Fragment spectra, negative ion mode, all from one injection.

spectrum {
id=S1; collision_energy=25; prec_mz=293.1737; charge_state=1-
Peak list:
picco 193.157: 6 [C13H21O-]
picco 220.145: 20 [C14H20O2-•]
picco 221.153: 71 [C14H21O2- (loss of C3H4O2)]
picco 236.104: 100 [C13H16O4-•]
picco 249.183: 6
picco 293.175: 29 [precursor]
}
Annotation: Ion C17H25O4-, likely [M-H]- of C17H26O4; structure open. Estimated probability 0.98. Retention 591 s.
Ranked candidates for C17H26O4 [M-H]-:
CC(C)(C)C1=CC(O)(CCC(=O)O)C=C(C(C)(C)C)C1=O 0.37
CCOC(=O)C1=CC(O)(C(C)(C)C)C(=O)C(C(C)(C)C)=C1 0.04
(3,5-ditert-butyl-4-hydroxyphenyl) 3-hydroxypropanoate, CC(C)(C)c1cc(OC(=O)CCO)cc(C(C)(C)C)c1O 0.04
none of these 0.55

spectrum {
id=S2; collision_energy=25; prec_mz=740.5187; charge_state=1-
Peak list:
picco 277.216: 100 [C18H29O2-]
picco 279.232: 18
picco 281.245: 6
picco 283.263: 31 [C18H35O2-]
picco 305.246: 12 [C20H33O2-]
picco 480.306: 8 [C23H47NO7P-]
picco 740.520: 28 [precursor]
}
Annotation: Ion C41H75NO8P-, likely [M-H]- of C41H76NO8P; structure open. Class: Glycerophospholipids. Estimated probability 0.99. Retention 607 s.

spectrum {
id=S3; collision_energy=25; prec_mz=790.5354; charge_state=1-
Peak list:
picco 196.035: 9
picco 283.267: 72
picco 285.256: 10
picco 303.231: 93 [C20H31O2-]
picco 327.231: 100 [C22H31O2-]
picco 329.246: 12 [C22H33O2-]
picco 406.707: 10
picco 436.281: 23 [C21H43NO6P-]
picco 480.306: 17 [C23H47NO7P-]
picco 651.669: 10
picco 722.509: 34 [C41H73NO7P- (loss of C4H4O)]
picco 790.532: 52 [precursor]
}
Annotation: Ion C45H77NO8P-, likely [M-H]- of C45H78NO8P; structure open. Class: Glycerophospholipids. Estimated probability 0.92. Retention 601 s.

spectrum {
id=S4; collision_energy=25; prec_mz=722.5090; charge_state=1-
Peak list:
picco 259.242: 7 [C19H31-]
picco 303.231: 100 [C20H31O2-]
picco 418.271: 5
picco 436.280: 14 [C21H43NO6P-]
picco 722.510: 17 [precursor]
}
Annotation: Ion formula C41H73NO7P-; adduct and structure open. Class: Glycerophospholipids. Estimated probability 1.00. Retention 593 s.

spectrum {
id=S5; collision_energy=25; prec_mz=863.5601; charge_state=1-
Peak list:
picco 78.957: 11
picco 111.995: 4
picco 152.994: 19 [C3H6O5P-]
picco 222.999: 4 [C6H8O7P-]
picco 241.010: 22 [C6H10O8P-]
picco 281.247: 19 [C18H33O2-]
picco 283.264: 13
picco 297.037: 4 [C9H14O9P-]
picco 311.293: 22 [C20H39O2-]
picco 312.296: 8
picco 419.253: 9 [C21H40O6P-]
picco 447.287: 9 [C30H39O3-]
picco 448.284: 6
picco 465.296: 5 [C23H46O7P-]
picco 581.306: 7 [C27H50O11P-]
picco 776.533: 6
picco 863.560: 100 [precursor]
}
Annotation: Ion C45H84O13P-, likely [M-H]- of C45H85O13P; structure open. Class: Glycerophospholipids. Estimated probability 0.99. Retention 600 s.

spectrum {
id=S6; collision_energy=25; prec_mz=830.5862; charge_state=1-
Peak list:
picco 281.247: 100 [C18H33O2-]
picco 770.565: 37 [C43H81NO8P- (loss of C2H4O2)]
}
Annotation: [M+HCOO]- of PC 18:1_18:1, C44H84NO8P (rule-based lipid annotation). Retention 608 s.

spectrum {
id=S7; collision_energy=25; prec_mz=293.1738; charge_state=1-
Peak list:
picco 220.146: 17
picco 221.153: 72 [C14H21O2- (loss of C3H4O2)]
picco 236.104: 100 [C13H16O4-•]
picco 249.183: 6
picco 293.174: 34 [precursor]
}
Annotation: Ion C17H25O4-, likely [M-H]- of C17H26O4; structure open. Estimated probability 0.98. Retention 607 s.
Ranked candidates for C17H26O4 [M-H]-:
CC(C)(C)C1=CC(O)(CCC(=O)O)C=C(C(C)(C)C)C1=O 0.37
CCOC(=O)C1=CC(O)(C(C)(C)C)C(=O)C(C(C)(C)C)=C1 0.04
(3,5-ditert-butyl-4-hydroxyphenyl) 3-hydroxypropanoate, CC(C)(C)c1cc(OC(=O)CCO)cc(C(C)(C)C)c1O 0.04
none of these 0.55

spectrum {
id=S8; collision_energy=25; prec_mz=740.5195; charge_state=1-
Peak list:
picco 255.231: 35 [C16H31O2-]
picco 279.231: 8 [C18H31O2-]
picco 305.246: 100 [C20H33O2-]
picco 452.275: 5 [C21H43NO7P-]
picco 740.520: 23 [precursor]
}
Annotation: Lipid: PE 16:0_20:3 (C41H76NO8P, [M-H]-). Retention 592 s.

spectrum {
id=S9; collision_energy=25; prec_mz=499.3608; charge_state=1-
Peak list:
picco 93.997: 6
picco 104.051: 8
picco 125.095: 85
picco 145.032: 6
picco 187.095: 37 [C9H15O4-]
picco 226.964: 7
picco 243.121: 34 [C12H19O5-]
picco 247.115: 7
picco 255.231: 100 [C16H31O2-]
picco 261.132: 51 [C12H21O6-]
picco 499.362: 55 [precursor]
}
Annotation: Ion formula C28H51O7-; adduct and structure open. Estimated probability 1.00. Retention 593 s.

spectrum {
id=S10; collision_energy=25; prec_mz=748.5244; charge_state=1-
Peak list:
picco 259.241: 7 [C19H31-]
picco 303.231: 100 [C20H31O2-]
picco 303.270: 4
picco 329.245: 14
picco 444.285: 6 [C23H43NO5P-]
picco 462.297: 15 [C23H45NO6P-]
picco 748.523: 25 [precursor]
}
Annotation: Ion C43H75NO7P-, likely [M-H]- of C43H76NO7P; structure open. Estimated probability 0.98. Retention 604 s.

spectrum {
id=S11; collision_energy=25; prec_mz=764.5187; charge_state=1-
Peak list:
picco 139.173: 11
picco 162.918: 9
picco 255.231: 68 [C16H31O2-]
picco 281.247: 35 [C18H33O2-]
picco 283.263: 42
picco 285.256: 22 [C21H33-]
picco 301.215: 83 [C20H29O2-]
picco 303.230: 80 [C20H31O2-]
picco 329.247: 100 [C22H33O2-]
picco 452.277: 14
picco 535.619: 11
picco 764.520: 71 [precursor]
}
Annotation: Ion C43H75NO8P-, likely [M-H]- of C43H76NO8P; structure open. Class: Glycerophospholipids. Estimated probability 0.98. Retention 596 s.

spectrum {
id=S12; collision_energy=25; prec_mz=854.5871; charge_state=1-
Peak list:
picco 79.914: 8
picco 111.951: 7
picco 244.091: 8
picco 255.230: 34 [C16H31O2-]
picco 281.246: 20 [C18H33O2-]
picco 283.260: 14
picco 303.229: 39
picco 305.246: 60 [C20H33O2-]
picco 331.262: 99 [C22H35O2-]
picco 372.826: 8
picco 794.563: 100 [C45H81NO8P- (loss of C2H4O2)]
}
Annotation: Level 3: PC 38:4 | C46H84NO8P | [M+HCOO]-. Only the total of carbons and double bonds is known. Retention 597 s.

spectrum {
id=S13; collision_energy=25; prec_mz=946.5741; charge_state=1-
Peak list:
picco 112.984: 100 [C2H2NaO4-]
picco 174.954: 7
picco 888.558: 4
}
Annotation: Ion formula C50H86NNaO12P-; adduct and structure open. Another ion of the same compound would help confirm this. Estimated probability 0.96. Retention 590 s.

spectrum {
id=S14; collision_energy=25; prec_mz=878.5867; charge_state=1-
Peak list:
picco 96.957: 5
picco 103.069: 5
picco 104.995: 4
picco 156.171: 5
picco 225.879: 5
picco 229.195: 6 [C17H25-]
picco 283.235: 13
picco 283.268: 45
picco 327.189: 8
picco 327.231: 100 [C22H31O2-]
picco 490.327: 6 [C25H49NO6P-]
picco 508.337: 17 [C25H51NO7P-]
picco 737.097: 5
picco 818.564: 59 [C47H81NO8P- (loss of C2H4O2)]
}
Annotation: Ion C49H85NO10P-, likely [M+HCOO]- of C48H84NO8P; structure open. Class: Glycerophospholipids. Estimated probability 0.96. Retention 602 s.

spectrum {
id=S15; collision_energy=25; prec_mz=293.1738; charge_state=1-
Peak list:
picco 79.928: 5
picco 89.023: 8
picco 144.881: 6
picco 220.144: 18 [C14H20O2-•]
picco 221.153: 81 [C14H21O2- (loss of C3H4O2)]
picco 236.079: 8
picco 236.104: 100 [C13H16O4-•]
picco 249.184: 6 [C16H25O2- (loss of CO2)]
picco 249.220: 5
picco 293.175: 41 [precursor]
}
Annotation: Ion C17H25O4-, likely [M-H]- of C17H26O4; structure open. Estimated probability 0.97. Retention 599 s.
Ranked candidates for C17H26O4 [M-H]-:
CC(C)(C)C1=CC(O)(CCC(=O)O)C=C(C(C)(C)C)C1=O 0.36
CCOC(=O)C1=CC(O)(C(C)(C)C)C(=O)C(C(C)(C)C)=C1 0.04
(3,5-ditert-butyl-4-hydroxyphenyl) 3-hydroxypropanoate, CC(C)(C)c1cc(OC(=O)CCO)cc(C(C)(C)C)c1O 0.04
none of these 0.56

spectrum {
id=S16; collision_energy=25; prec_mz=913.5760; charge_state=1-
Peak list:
picco 78.957: 3
picco 81.080: 2
picco 110.927: 3
picco 112.984: 2
picco 152.994: 8 [C3H6O5P-]
picco 222.999: 4 [C6H8O7P-]
picco 241.010: 25 [C6H10O8P-]
picco 257.743: 3
picco 259.020: 3 [C6H12O9P-]
picco 297.037: 4 [C9H14O9P-]
picco 303.231: 33 [C20H31O2-]
picco 311.293: 24 [C20H39O2-]
picco 392.129: 2
picco 447.286: 14 [C30H39O3-]
picco 537.192: 2
picco 609.338: 14 [C29H54O11P-]
picco 913.576: 100 [precursor]
}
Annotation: PI 20:0_20:4, C49H87O13P, [M-H]-; phosphatidylinositol by its class-specific fragments. Double-bond positions are not determined. Retention 607 s.

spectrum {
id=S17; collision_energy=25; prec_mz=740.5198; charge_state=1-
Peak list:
picco 255.231: 32 [C16H31O2-]
picco 277.216: 16 [C18H29O2-]
picco 279.230: 25 [C18H31O2-]
picco 281.247: 7 [C18H33O2-]
picco 283.262: 6 [C18H35O2-]
picco 305.246: 100 [C20H33O2-]
picco 740.521: 28 [precursor]
}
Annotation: Lipid: PE 16:0_20:3 (C41H76NO8P, [M-H]-). Retention 599 s.

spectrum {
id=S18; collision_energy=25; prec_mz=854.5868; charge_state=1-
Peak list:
picco 83.044: 5
picco 110.925: 6
picco 123.878: 4
picco 231.187: 5
picco 259.242: 8 [C19H31-]
picco 283.262: 34 [C18H35O2-]
picco 303.231: 100 [C20H31O2-]
picco 305.246: 15 [C20H33O2-]
picco 331.261: 10 [C22H35O2-]
picco 508.338: 8 [C25H51NO7P-]
picco 526.321: 5
picco 794.565: 52 [C45H81NO8P- (loss of C2H4O2)]
}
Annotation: [M+HCOO]- of PC 18:0_20:4, C46H84NO8P (rule-based lipid annotation). Double-bond positions are not determined. Retention 604 s.

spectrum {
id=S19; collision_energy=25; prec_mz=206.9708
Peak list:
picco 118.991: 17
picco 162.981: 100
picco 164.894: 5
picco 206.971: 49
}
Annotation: Unassigned. Retention 597 s.

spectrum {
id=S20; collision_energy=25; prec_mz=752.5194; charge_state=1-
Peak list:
picco 259.241: 6 [C19H31-]
picco 269.247: 40 [C17H33O2-]
picco 289.215: 8 [C19H29O2-]
picco 303.193: 6
picco 303.231: 100 [C20H31O2-]
picco 466.288: 6
picco 752.520: 28 [precursor]
}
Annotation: Ion C42H75NO8P-, likely [M-H]- of C42H76NO8P; structure open. Class: Glycerophospholipids. Estimated probability 0.99. Retention 602 s.

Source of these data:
Organism: Mus musculus
Instrument: Thermo Q Exactive Plus Orbitrap
Time: 16 weeks
Method: negative mode, reversed phase C18
Material: liver
Genotype: LBP overexpression knock-in (LBP KI/KI)
Treatment: normal diet
Data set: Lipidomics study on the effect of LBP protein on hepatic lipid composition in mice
